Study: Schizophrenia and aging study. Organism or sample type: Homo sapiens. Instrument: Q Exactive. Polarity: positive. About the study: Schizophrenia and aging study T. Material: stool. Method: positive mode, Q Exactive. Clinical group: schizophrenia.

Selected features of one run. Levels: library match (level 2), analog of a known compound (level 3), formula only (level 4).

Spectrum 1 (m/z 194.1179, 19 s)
Dominant (>33%): 194.1179 [precursor]
Intermediate (8-33%): 96.0443 [C5H6NO+] / 86.0965 [C5H12N+] / 84.0808 [C5H10N+] / 101.0597 [C5H9O2+]
Minor (<8%): 107.0730 [C7H9N+•] / 188.9248 / 55.0547 [C4H7+] / 172.9525 / 108.0808 [C7H10N+] / 94.0651 [C6H8N+] / 72.0810 [C4H10N+] / 84.0444 [C4H6NO+] / 129.1024
Assignment: Ion formula C11H16NO2+; adduct and structure open. (p = 0.92)

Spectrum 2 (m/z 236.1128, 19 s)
Dominant (>33%): 84.0808 [C5H10N+] / 86.0965 [C5H12N+] / 218.1022 [C9H16NO5+] / 130.0501 [C5H8NO3+]
Intermediate (8-33%): 72.0810 [C4H10N+] / 236.1134 [precursor] / 70.0654 [C4H8N+] / 108.0444 [C6H6NO+] / 164.1070 / 110.0714 / 81.0336 [C5H5O+] / 84.0444 [C4H6NO+] / 191.0818 / 192.9810
Assignment: Ion C9H18NO6+, likely [M+H]+ of C9H17NO6; structure open. (p = 0.94).
Possible structures for C9H17NO6 [M+H]+ (probability): N-[3,4,5-trihydroxy-6-(hydroxymethyl)oxan-2-yl]propanamide, CCC(=O)NC1OC(CO)C(O)C(O)C1O, p=0.07; CCC(=O)NC1C(O)OC(CO)C(O)C1O, p=0.05; 2-amino-4,5,6-trihydroxy-3-(1-oxopropan-2-yloxy)hexanal, CC(C=O)OC(C(N)C=O)C(O)C(O)CO, p=0.03; other, p=0.85

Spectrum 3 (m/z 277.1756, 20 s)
Dominant (>33%): 223.1440 [C12H19N2O2+]
Intermediate (8-33%): 164.1070 [C10H14NO+] / 224.1476 / 128.1071 [C7H14NO+] / 86.0965 [C5H12N+] / 277.1756 [precursor] / 84.0808 [C5H10N+]
Minor (<8%): 145.1337 [C7H17N2O+] / 96.0443 / 81.0336 / 241.1545 / 259.1652 / 84.0444 / 72.0446
Assignment: Ion C12H25N2O5+, likely [M+H]+ of C12H24N2O5; structure open. Class: Organooxygen compounds. (p = 0.99).
Possible structures for C12H24N2O5 [M+H]+ (probability): CC(=O)NCCCCCNCC(=O)C(O)C(O)CO (in silico), p=0.15; CC(=O)NCCCCCNCC1(O)OCC(O)C1O (in silico), p=0.05; other, p=0.80

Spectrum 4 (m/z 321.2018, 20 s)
Dominant (>33%): 237.1596 [C13H21N2O2+] / 84.0808 [C5H10N+] / 140.1072 [C8H14NO+]
Intermediate (8-33%): 267.1702 [C14H23N2O3+] / 303.1913 [C14H27N2O5+] / 321.2018 [precursor] / 238.1632 / 86.0964 [C5H12N+] / 285.1806 [C14H25N2O4+] / 164.1071 [C10H14NO+] / 159.1492 [C8H19N2O+] / 142.1228 [C8H16NO+] / 176.1071 [C11H14NO+]
Minor (<8%): 249.1595 [C14H21N2O2+]
Assignment: Ion C14H29N2O6+, likely [M+H]+ of C14H28N2O6; structure open. (p = 0.97).
Possible structures for C14H28N2O6 [M+H]+ (probability): CCC(=O)NCCCCCNCC(=O)C(O)C(O)C(O)CO (in silico), p=0.20; other, p=0.80

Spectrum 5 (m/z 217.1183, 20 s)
Dominant (>33%): 116.0707 [C5H10NO2+] / 74.0602 [C3H8NO+]
Intermediate (8-33%): 86.0964 [C5H12N+] / 217.1181 [precursor] / 70.0654 [C4H8N+] / 101.0597 / 118.0863 / 84.0808 [C5H10N+] / 72.0810 [C4H10N+]
Minor (<8%): 173.1286 / 171.1491 / 56.0499 [C3H6N+] / 117.0740 / 129.1023 [C6H13N2O+]
Assignment: [M+H]+ of C9H16N2O4. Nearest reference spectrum H-thr-pro-oh, CC(O)C(N)C(=O)N1CCCC1C(=O)O; the fit is partial, so an isomer is as likely. Belongs to Organic acids and derivatives / Carboxylic acids and derivatives.

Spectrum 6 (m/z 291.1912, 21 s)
Dominant (>33%): 237.1596 [C13H21N2O2+]
Intermediate (8-33%): 164.1070 [C10H14NO+] / 238.1631 / 86.0964 [C5H12N+] / 291.1913 [precursor] / 84.0808 [C5H10N+] / 142.1228 [C8H16NO+]
Minor (<8%): 159.1491 [C8H19N2O+] / 255.1702 / 181.1336 / 81.0336 / 165.1103 / 178.1227 / 96.0443
Assignment: Best ion formula, uncertain: C13H27N2O5+. (p = 0.51).
Possible structures for C13H26N2O5 [M+H]+ (probability): CCC(=O)NCCCCCNCC(=O)C(O)C(O)CO (in silico), p=0.13; other, p=0.87

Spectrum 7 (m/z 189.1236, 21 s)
Dominant (>33%): 130.0501 [C5H8NO3+] / 118.0863 [C5H12NO2+] / 72.0810 [C4H10N+]
Intermediate (8-33%): 144.1021 [C7H14NO2+] / 84.0444 [C4H6NO+] / 86.0964 [C5H12N+] / 130.0865 [C6H12NO2+] / 148.0606 / 102.0550 [C4H8NO2+] / 143.1181 [C7H15N2O+] / 154.1227 / 101.0597 [C5H9O2+] / 172.1332 / 84.0808 [C5H10N+]
Assignment: Ion C8H17N2O3+, likely [M+H]+ of C8H16N2O3; structure open. Class: Carboxylic acids and derivatives. (p = 0.97).
Possible structures for C8H16N2O3 [M+H]+ (probability): Ala-Val, CC(N)C(=O)NC(C(=O)O)C(C)C, p=0.15; 2-(3-aminopropanoylamino)-3-methylbutanoic acid, CC(C)C(NC(=O)CCN)C(=O)O, p=0.04; other, p=0.81

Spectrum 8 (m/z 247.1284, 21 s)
Dominant (>33%): 86.0965 [C5H12N+] / 183.1131 [C9H15N2O2+] / 72.0810 [C4H10N+] / 229.1181 [C10H17N2O4+] / 118.0863 [C5H12NO2+] / 84.0445 [C4H6NO+]
Intermediate (8-33%): 148.0606 [C5H10NO4+] / 102.0550 [C4H8NO2+] / 184.1165
Minor (<8%): 228.1344 / 230.1219 / 200.1285 / 87.0998 / 84.0809 [C5H10N+]
Assignment: Ion C10H19N2O5+, likely [M+H]+ of C10H18N2O5; structure open. Class: Carboxylic acids and derivatives. (p = 1.00).
Possible structures for C10H18N2O5 [M+H]+ (probability): H-glu-val-oh, CC(C)C(NC(=O)C(N)CCC(=O)O)C(=O)O, p=0.49; gamma-glutamylvaline, CC(C)C(NC(=O)CCC(N)C(=O)O)C(=O)O, p=0.09; other, p=0.42

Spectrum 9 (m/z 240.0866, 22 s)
Dominant (>33%): 140.0345 [C6H6NO3+]
Intermediate (8-33%): 101.0598 [C5H9O2+] / 240.0866 [precursor] / 55.0547 [C4H7+]
Minor (<8%): 141.0378 / 194.0816 [C10H12NO3+] / 84.0808 [C5H10N+] / 112.0394 [C5H6NO2+] / 83.0492 / 224.0905 / 70.0654 / 136.0760 / 86.0965 / 222.0762
Assignment: Ion C11H14NO5+, likely [M+H]+ of C11H13NO5; structure open. Class: Pyridines and derivatives. (p = 0.98)

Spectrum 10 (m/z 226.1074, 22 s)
Dominant (>33%): 226.1074 [precursor] / 126.0552 [C6H8NO2+] / 101.0598 [C5H9O2+] / 108.0445 [C6H6NO+]
Intermediate (8-33%): 55.0547 [C4H7+] / 208.0971 [C11H14NO3+] / 167.0703 [C9H11O3+] / 84.0808 [C5H10N+] / 83.0493 [C5H7O+]
Minor (<8%): 70.0654 [C4H8N+] / 120.0809 [C8H10N+] / 111.0443 [C6H7O2+] / 127.0585 / 209.0922
Assignment: Ion C11H16NO4+, likely [M+H]+ of C11H15NO4; structure open. (p = 0.84)

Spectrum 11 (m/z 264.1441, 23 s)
Dominant (>33%): 246.1334 [C11H20NO5+] / 200.1284 [C10H18NO3+] / 228.1229 [C11H18NO4+]
Intermediate (8-33%): 218.1386 [C10H20NO4+] / 86.0964 [C5H12N+] / 131.0579 / 182.1177 [C10H16NO2+] / 247.1369 / 201.1318 / 122.0714
Minor (<8%): 229.1264 / 132.1021 [C6H14NO2+] / 88.0393 [C3H6NO2+] / 264.1444 [precursor]
Assignment: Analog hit: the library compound | CC(C)CC(NC(C=O)C(O)C(O)C(O)CO)C(=O)O | [M+H]+ | delta -30.0106 | -CH2O. Ion C11H22NO6+, neutral C11H21NO6. The link is tentative.

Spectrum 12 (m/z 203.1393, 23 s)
Dominant (>33%): 86.0965 [C5H12N+]
Intermediate (8-33%): 158.1175 [C8H16NO2+] / 126.0915 [C7H12NO+]
Minor (<8%): 186.0763 / 84.0808 [C5H10N+] / 87.0998 / 125.1075 [C7H13N2+] / 203.1391 [precursor] / 185.1287 / 114.0551 / 130.0501 / 84.0445 / 143.0340 / 142.0500
Assignment: Ion C9H19N2O3+, likely [M+H]+ of C9H18N2O3; structure open. Class: Carboxylic acids and derivatives. (p = 0.96).
Possible structures for C9H18N2O3 [M+H]+ (probability): Leu-ala, CC(C)CC(N)C(=O)NC(C)C(=O)O, p=0.22; H-ile-ala-oh, CCC(C)C(N)C(=O)NC(C)C(=O)O, p=0.06; other, p=0.72

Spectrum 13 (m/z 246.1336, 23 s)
Dominant (>33%): 86.0964 [C5H12N+] / 200.1284 [C10H18NO3+] / 72.0810 [C4H10N+] / 228.1231 [C11H18NO4+]
Intermediate (8-33%): 183.1131 / 246.1334 [precursor] / 118.0863 [C5H12NO2+] / 229.1177 / 84.0444 [C4H6NO+] / 131.0579 / 182.1177 [C10H16NO2+] / 84.0808 [C5H10N+] / 218.1386 [C10H20NO4+] / 201.1318
Assignment: Ion formula C11H20NO5+; adduct and structure open. Class: Carboxylic acids and derivatives. (p = 0.95)

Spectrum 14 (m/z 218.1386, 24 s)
Dominant (>33%): 218.1386 [precursor] / 72.0810 [C4H10N+] / 101.0597 [C5H9O2+] / 88.0393 [C3H6NO2+]
Intermediate (8-33%): 148.0619 / 172.1331 [C9H18NO2+] / 118.0863 [C5H12NO2+] / 182.1177 [C10H16NO2+] / 200.1284 [C10H18NO3+] / 86.0964 [C5H12N+] / 74.0602 [C3H8NO+] / 84.0808 [C5H10N+] / 55.0547 [C4H7+] / 162.0583
Assignment: Ion formula C10H20NO4+; adduct and structure open. (p = 1.00)

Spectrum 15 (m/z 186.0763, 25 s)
Dominant (>33%): 140.0708 [C7H10NO2+]
Intermediate (8-33%): 112.0757 [C6H10NO+] / 186.0762 [precursor] / 142.1228 / 170.0811 / 86.0964 [C5H12N+] / 84.0444 [C4H6NO+] / 141.0741 / 169.0607
Minor (<8%): 84.0808 [C5H10N+] / 100.0756 [C5H10NO+] / 142.0499 [C6H8NO3+] / 70.0654 [C4H8N+] / 163.9402
Assignment: Ion formula C8H12NO4+; adduct and structure open. (p = 1.00).
Possible structures for C8H11NO4 [M+H]+ (probability): 1-(2-oxopropanoyl)pyrrolidine-2-carboxylic acid, CC(=O)C(=O)N1CCCC1C(=O)O, p=0.23; other, p=0.77

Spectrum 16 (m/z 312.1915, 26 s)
Dominant (>33%): 70.0653 [C4H8N+] / 213.1233 [C10H17N2O3+] / 197.1288 [C10H17N2O2+] / 169.1335 [C9H17N2O+]
Intermediate (8-33%): 116.0706 [C5H10NO2+] / 84.0808 / 72.0809 [C4H10N+] / 312.1949 [precursor] / 86.0964 / 214.1266 / 99.0440 / 111.0441
Minor (<8%): 110.0713 / 128.0706
Assignment: Tentative: Val-pro-pro (C15H25N3O4, [M+H]+), NC(C(=O)N1CCCC1C(=O)N1CCCC1C(=O)O)C(C)C, or a close isomer. Belongs to Organic Polymers / Polypeptides.

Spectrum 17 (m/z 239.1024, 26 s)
Dominant (>33%): 136.0759 [C8H10NO+] / 182.0813 [C9H12NO3+] / 165.0545 [C9H9O3+] / 193.0974 [C10H13N2O2+]
Intermediate (8-33%): 84.0808 [C5H10N+] / 140.0344 [C6H6NO3+] / 239.1010 [precursor] / 222.1128 / 165.1020 / 101.0596 / 220.0963 / 110.0600 / 86.0964 [C5H12N+] / 137.0790
Assignment: Tentative: Gly-Tyr (C11H14N2O4, [M+H]+), NCC(=O)NC(Cc1ccc(O)cc1)C(=O)O, or a close isomer. Belongs to Organic acids and derivatives > Carboxylic acids and derivatives.

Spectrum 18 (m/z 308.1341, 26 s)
Dominant (>33%): 244.1177 [C11H18NO5+] / 272.1125 [C12H18NO6+] / 290.1229 [C12H20NO7+] / 86.0965 [C5H12N+] / 111.0441 [C6H7O2+] / 262.1284 [C11H20NO6+] / 84.0808 [C5H10N+] / 70.0653 [C4H8N+] / 308.1334 [precursor] / 292.1295 / 213.1235 / 226.1073 [C11H16NO4+]
Intermediate (8-33%): 97.0285 [C5H5O2+] / 136.0760 [C8H10NO+]
Assignment: Ion C12H22NO8+, likely [M+H]+ of C12H21NO8; structure open. Class: Carboxylic acids and derivatives. (p = 0.92)

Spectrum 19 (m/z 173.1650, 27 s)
Dominant (>33%): 86.0964 [C5H12N+] / 173.1649 [precursor] / 156.1382 [C9H18NO+]
Intermediate (8-33%): 100.0756 [C5H10NO+]
Minor (<8%): 103.1229 [C5H15N2+] / 71.0493 [C4H7O+] / 87.0997 / 157.1414 / 69.0701 / 114.0914 / 88.0756 / 131.1180 / 72.0809
Assignment: Ion C9H21N2O+, likely [M+H]+ of C9H20N2O; structure open. Class: Carboximidic acids and derivatives. (p = 0.99).
Possible structures for C9H20N2O [M+H]+ (probability): N-(5-aminopentyl)butanamide, CCCC(=O)NCCCCCN (in silico), p=0.11; N-(5-aminopentyl)-2-methylpropanamide, CC(C)C(=O)NCCCCCN, p=0.05; other, p=0.84

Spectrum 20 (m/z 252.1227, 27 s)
Dominant (>33%): 148.0758 [C9H10NO+] / 252.1227 [precursor] / 194.0814 [C10H12NO3+]
Intermediate (8-33%): 120.0808 [C8H10N+] / 84.0808 [C5H10N+] / 182.0814 [C9H12NO3+] / 136.0759 [C8H10NO+] / 86.0964 [C5H12N+] / 165.0546 [C9H9O3+] / 72.0810 [C4H10N+] / 137.0460 / 152.0707 [C8H10NO2+] / 236.1281 / 70.0654 [C4H8N+]
Assignment: Ion C13H18NO4+, likely [M+H]+ of C13H17NO4; structure open. Class: Carboxylic acids and derivatives. (p = 0.95).
Possible structures for C13H17NO4 [M+H]+ (probability): N-(3-Oxobutyl)-tyrosine, CC(=O)CCNC(Cc1ccc(O)cc1)C(=O)O, p=0.15; Tyr-C4:0, CCCC(=O)NC(Cc1ccc(O)cc1)C(=O)O, p=0.05; other, p=0.80

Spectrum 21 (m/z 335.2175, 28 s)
Dominant (>33%): 251.1752 [C14H23N2O2+] / 84.0808 [C5H10N+]
Intermediate (8-33%): 116.0707 [C5H10NO2+] / 154.1227 [C9H16NO+] / 281.1857 [C15H25N2O3+] / 317.2067 [C15H29N2O5+] / 86.0964 [C5H12N+] / 164.1069 [C10H14NO+] / 335.2173 [precursor] / 252.1787 / 212.1030 / 173.1648 [C9H21N2O+] / 176.1070 [C11H14NO+] / 70.0654 [C4H8N+]
Assignment: Ion C15H31N2O6+, likely [M+H]+ of C15H30N2O6; structure open. (p = 0.96).
Possible structures for C15H30N2O6 [M+H]+ (probability): CCCC(=O)NCCCCCNCC(=O)C(O)C(O)C(O)CO (in silico), p=0.11; other, p=0.89

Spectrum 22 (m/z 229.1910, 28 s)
Dominant (>33%): 171.1491 [C9H19N2O+] / 98.0964 [C6H12N+]
Intermediate (8-33%): 229.1909 [precursor] / 84.0808 [C5H10N+] / 172.1524 / 86.0964 [C5H12N+]
Minor (<8%): 114.0662 / 142.1228 [C8H16NO+] / 99.0998 / 212.0921 / 197.0447 / 153.0545 / 128.1071 / 86.0600
Assignment: Ion C12H25N2O2+, likely [M+H]+ of C12H24N2O2; structure open. (p = 0.98)

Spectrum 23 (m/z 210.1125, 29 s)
Dominant (>33%): 210.1126 [precursor] / 110.0601 [C6H8NO+] / 101.0597 [C5H9O2+]
Intermediate (8-33%): 55.0547 [C4H7+] / 87.0441 [C4H7O2+] / 83.0492 [C5H7O+] / 126.0551 [C6H8NO2+] / 193.9304 / 147.0476
Minor (<8%): 120.0809 [C8H10N+] / 86.0965 [C5H12N+] / 189.0072 / 149.0598 [C9H9O2+] / 164.0706 [C9H10NO2+]
Assignment: Ion formula C11H16NO3+; adduct and structure open. (p = 0.99).
Possible structures for C11H15NO3 [M+H]+ (probability): 5-(4-methyl-2-oxo-1-pyridinyl)pentanoic acid, Cc1ccn(CCCCC(=O)O)c(=O)c1, p=0.06; 5-(3-methyl-2-oxo-1-pyridinyl)pentanoic acid, Cc1cccn(CCCCC(=O)O)c1=O, p=0.04; other, p=0.90

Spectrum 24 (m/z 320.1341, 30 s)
Dominant (>33%): 141.0548 [C7H9O3+] / 109.0284 [C6H5O2+] / 173.1285 / 86.0964 / 84.0808 / 138.0552
Intermediate (8-33%): 85.0285 [C4H5O2+] / 70.0654 / 267.1334 / 276.1077 [C11H18NO7+] / 168.0656 [C8H10NO3+] / 186.0762 [C8H12NO4+] / 130.0864 / 144.0658
Assignment: Ion formula C13H22NO8+; adduct and structure open. Class: Organooxygen compounds. (p = 1.00)

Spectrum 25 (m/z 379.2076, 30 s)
Dominant (>33%): 295.1650 [C15H23N2O4+] / 150.0916 [C9H12NO+]
Intermediate (8-33%): 72.0810 [C4H10N+] / 325.1753 [C16H25N2O5+] / 216.1232 [C10H18NO4+] / 379.2076 [precursor] / 84.0809 [C5H10N+] / 343.1862 [C16H27N2O6+] / 86.0964 [C5H12N+] / 196.0971 [C10H14NO3+] / 297.1443 [C14H21N2O5+] / 296.1681 / 217.1550 [C10H21N2O3+] / 120.0809 [C8H10N+]
Assignment: Ion C16H31N2O8+, likely [M+H]+ of C16H30N2O8; structure open. Class: Carboxylic acids and derivatives. (p = 0.96).
Possible structures for C16H30N2O8 [M+H]+ (probability): CC(C)C(NC(=O)C(NCC(=O)C(O)C(O)C(O)CO)C(C)C)C(=O)O (in silico), p=0.12; CC(C)C(NC(=O)C(NCC1(O)OC(CO)C(O)C1O)C(C)C)C(=O)O (in silico), p=0.04; other, p=0.84

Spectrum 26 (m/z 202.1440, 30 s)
Dominant (>33%): 86.0965 [C5H12N+] / 132.1021 [C6H14NO2+] / 144.1021 [C7H14NO2+]
Intermediate (8-33%): 157.1335 / 116.1071 [C6H14NO+] / 98.0964 [C6H12N+] / 88.0393 [C3H6NO2+] / 158.1175 [C8H16NO2+] / 156.1382 [C9H18NO+]
Minor (<8%): 72.0810 / 130.0500 [C5H8NO3+] / 69.0701 / 145.1053 / 87.0998
Assignment: Level 3: related to the [M+H]+ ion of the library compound, CCC(=O)NC(CC(C)C)C(=O)O, with +CH2 (+14.0157 Da). Formula C10H19NO3, [M+H]+. The scaffold is a hypothesis.

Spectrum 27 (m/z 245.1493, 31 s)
Dominant (>33%): 245.1494 [precursor] / 166.0862 [C9H12NO2+] / 212.0918 / 86.0964 [C5H12N+] / 141.1024 [C7H13N2O+] / 100.0756 [C5H10NO+]
Intermediate (8-33%): 187.1078 [C8H15N2O3+] / 143.1180 [C7H15N2O+] / 229.1181 [C10H17N2O4+] / 118.0863 [C5H12NO2+] / 87.0553 [C3H7N2O+] / 101.0597 [C5H9O2+] / 200.1396 / 84.0808 [C5H10N+]
Assignment: Ion formula C11H21N2O4+; adduct and structure open. Class: Carboxylic acids and derivatives. (p = 0.99)

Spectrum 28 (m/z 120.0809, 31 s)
Dominant (>33%): 120.0808 [precursor]
Intermediate (8-33%): 103.0542 [C8H7+]
Minor (<8%): 93.0698 [C7H9+] / 91.0541 [C7H7+] / 104.0575 / 95.0491 / 61.0400 / 94.0731
Assignment: Ion formula C8H10N+; adduct and structure open. (p = 1.00)

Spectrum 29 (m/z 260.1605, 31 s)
Dominant (>33%): 242.1497 [C11H20N3O3+] / 197.1288 [C10H17N2O2+] / 86.0964 [C5H12N+] / 84.0444 [C4H6NO+] / 243.1339 [C11H19N2O4+] / 83.0604 [C4H7N2+]
Intermediate (8-33%): 132.1021 [C6H14NO2+] / 196.1448 [C10H18N3O+] / 129.0660 [C5H9N2O2+] / 243.1529 / 198.1323 / 143.1182 [C7H15N2O+] / 101.0710 [C4H9N2O+] / 84.0808 [C5H10N+]
Assignment: Ion C11H22N3O4+, likely [M+H]+ of C11H21N3O4; structure open. Class: Carboxylic acids and derivatives. (p = 1.00).
Possible structures for C11H21N3O4 [M+H]+ (probability): Gln-Ile, CCC(C)C(NC(=O)C(N)CCC(N)=O)C(=O)O, p=0.10; Gln-Leu, CC(C)CC(NC(=O)C(N)CCC(N)=O)C(=O)O, p=0.06; other, p=0.84

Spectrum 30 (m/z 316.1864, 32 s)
Dominant (>33%): 86.0964 [C5H12N+] / 116.0706 [C5H10NO2+] / 143.1180 [C7H15N2O+] / 72.0810 [C4H10N+]
Intermediate (8-33%): 84.0808 [C5H10N+] / 100.0757 [C5H10NO+] / 148.0605 [C5H10NO4+] / 70.0654 [C4H8N+] / 200.1396 [C9H18N3O2+] / 197.1286 [C10H17N2O2+] / 201.1237 [C9H17N2O3+] / 173.1282 [C8H17N2O2+] / 84.0445 [C4H6NO+] / 130.0863 [C6H12NO2+]
Assignment: Ion C14H26N3O5+, likely [M+H]+ of C14H25N3O5; structure open. (p = 0.99).
Possible structures for C14H25N3O5 [M+H]+ (probability): Leu-Ser-Pro, CC(C)CC(N)C(=O)NC(CO)C(=O)N1CCCC1C(=O)O, p=0.07; Thr-Val-Pro, CC(C)C(NC(=O)C(N)C(C)O)C(=O)N1CCCC1C(=O)O, p=0.04; Ser-Ile-Pro, CCC(C)C(NC(=O)C(N)CO)C(=O)N1CCCC1C(=O)O, p=0.04; Val-Thr-Pro, CC(C)C(N)C(=O)NC(C(=O)N1CCCC1C(=O)O)C(C)O, p=0.04; Ser-Leu-Pro, CC(C)CC(NC(=O)C(N)CO)C(=O)N1CCCC1C(=O)O, p=0.03; other, p=0.78
